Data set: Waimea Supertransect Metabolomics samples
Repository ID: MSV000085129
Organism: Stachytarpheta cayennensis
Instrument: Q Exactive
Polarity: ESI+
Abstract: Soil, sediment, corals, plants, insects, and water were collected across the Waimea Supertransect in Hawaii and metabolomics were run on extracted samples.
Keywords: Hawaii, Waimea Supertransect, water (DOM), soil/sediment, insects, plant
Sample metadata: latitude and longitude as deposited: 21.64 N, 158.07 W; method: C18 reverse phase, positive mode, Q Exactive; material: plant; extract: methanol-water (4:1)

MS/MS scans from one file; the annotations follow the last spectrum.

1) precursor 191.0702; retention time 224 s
  191.070 78 = precursor
  163.075 20 = C10H11O2+ (CO lost)
  159.044 100 = C10H7O2+ (CH4O lost)
  145.101 7
  145.065 13 = C10H9O+ (CH2O2 lost)
  135.080 5 = C9H11O+ (C2O2 lost)
  135.044 6 = C8H7O2+ (C3H4O lost)
  131.085 12
  131.049 23 = C9H7O+ (C2H4O2 lost)
  119.086 8 = C9H11+ (C2O3 lost)
  117.070 12 = C9H9+ (C2H2O3 lost)
  103.055 7 = C8H7+ (C3H4O3 lost)
  95.049 5 = C6H7O+ (C5H4O2 lost)
  91.055 6 = C7H7+ (C4H4O3 lost)
2) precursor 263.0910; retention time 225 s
  263.091 86 = precursor
  245.117 34
  245.081 55 = C14H13O4+ (H2O lost)
  233.080 48 = C13H13O4+ (CH2O lost)
  231.062 60
  217.086 54 = C13H13O3+ (CH2O2 lost)
  203.070 47 = C12H11O3+ (C2H4O2 lost)
  199.075 51 = C13H11O2+ (CH2O2 + H2O lost)
  175.039 37 = C10H7O3+ (C4H8O2 lost)
  171.080 39 = C12H11O+ (C2H4O4 lost)
  161.059 38 = C10H9O2+ (C4H6O3 lost)
  147.044 100 = C9H7O2+ (C5H8O3 lost)
  143.086 35 = C11H11+ (C3H4O5 lost)
  97.029 49 = C5H5O2+ (C9H10O3 lost)
3) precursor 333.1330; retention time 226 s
  333.132 100 = precursor
  315.123 59 = C18H19O5+ (H2O lost)
  297.112 27 = C18H17O4+ (2 H2O lost)
  269.116 32 = C17H17O3+ (CH2O2 + H2O lost)
  171.080 27 = C12H11O+ (C6H10O5 lost)
  147.044 41 = C9H7O2+ (C9H14O4 lost)
  129.070 35 = C10H9+
  125.023 33 = C6H5O3+
  109.065 37 = C7H9O+
  95.050 29 = C6H7O+
  91.055 37 = C7H7+
  83.050 41 = C5H7O+
  81.070 30 = C6H9+
  79.055 33 = C6H7+
4) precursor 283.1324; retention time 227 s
  283.133 100 = precursor
  265.123 33 = C18H17O2+ (H2O lost)
  255.138 24 = C17H19O2+ (CO lost)
  241.122 35 = C16H17O2+ (C2H2O lost)
  237.128 36 = C17H17O+ (CH2O2 lost)
  223.112 52 = C16H15O+ (C2H4O2 lost)
  195.117 36 = C15H15+ (C3H4O3 lost)
  181.101 35 = C14H13+ (C4H6O3 lost)
  167.085 41 = C13H11+ (C5H8O3 lost)
  165.070 31 = C13H9+ (C5H10O3 lost)
  109.065 31 = C7H9O+ (C11H10O2 lost)
  105.070 23 = C8H9+ (C10H10O3 lost)
  95.050 23 = C6H7O+ (C12H12O2 lost)
  91.055 31 = C7H7+ (C11H12O3 lost)
5) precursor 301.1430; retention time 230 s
  301.143 96 = precursor
  255.138 58 = C17H19O2+ (CH2O2 lost)
  229.122 100 = C15H17O2+ (C3H4O2 lost)
  195.117 63 = C15H15+ (C3H6O4 lost)
  181.101 57 = C14H13+ (C4H8O4 lost)
  169.101 55 = C13H13+ (C5H8O4 lost)
  167.085 62 = C13H11+ (C5H10O4 lost)
  155.085 54 = C12H11+ (C6H10O4 lost)
  143.085 72 = C11H11+ (C7H10O4 lost)
  141.070 63 = C11H9+ (C7H12O4 lost)
  131.086 58 = C10H11+ (C8H10O4 lost)
  129.070 76 = C10H9+ (C8H12O4 lost)
  117.070 57 = C9H9+ (C9H12O4 lost)
  91.055 63 = C7H7+
6) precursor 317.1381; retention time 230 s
  317.137 100 = precursor
  299.128 44 = C18H19O4+ (H2O lost)
  211.112 37 = C15H15O+ (C3H6O4 lost)
  194.081 69
  166.087 60
  155.086 42 = C12H11+ (C6H10O5 lost)
  148.076 67
  147.044 94 = C9H7O2+ (C9H14O3 lost)
  145.065 34 = C10H9O+ (C8H12O4 lost)
  141.070 39 = C11H9+ (C7H12O5 lost)
  129.070 43 = C10H9+ (C8H12O5 lost)
  109.065 62 = C7H9O+
  95.050 35 = C6H7O+
  91.055 47 = C7H7+
7) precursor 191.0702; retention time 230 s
  191.070 74 = precursor
  163.075 9 = C10H11O2+ (CO lost)
  159.044 100 = C10H7O2+ (CH4O lost)
  149.059 4 = C9H9O2+ (C2H2O lost)
  135.080 5 = C9H11O+ (C2O2 lost)
  131.086 5
  131.049 24 = C9H7O+ (C2H4O2 lost)
  119.086 9 = C9H11+ (C2O3 lost)
  103.055 7 = C8H7+ (C3H4O3 lost)
  95.050 4 = C6H7O+ (C5H4O2 lost)
  91.055 4 = C7H7+ (C4H4O3 lost)
8) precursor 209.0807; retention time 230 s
  209.080 5 = precursor
  177.054 100 = C10H9O3+ (CH4O lost)
  149.059 12 = C9H9O2+ (C2H4O2 lost)
  121.065 8 = C8H9O+ (C3H4O3 lost)
  121.028 9 = C7H5O2+ (C4H8O2 lost)
  115.039 73 = C5H7O3+ (C6H6O lost)
  103.054 4 = C8H7+ (C3H6O4 lost)
  87.044 17 = C4H7O2+ (C7H6O2 lost)

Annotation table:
1 (191.0702): Composition C11H11O3+; not identified further.
2 (263.0910): Composition C14H15O5+; not identified further.
3 (333.1330): Composition C18H21O6+; not identified further. Confidence 1.00.
4 (283.1324): Composition C18H19O3+; not identified further.
5 (301.1430): Composition C18H21O4+; not identified further.
6 (317.1381): Composition C18H21O5+; not identified further. Confidence 1.00.
7 (191.0702): Composition C11H11O3+; not identified further.
8 (209.0807): Composition C11H13O4+; not identified further. Confidence 1.00.
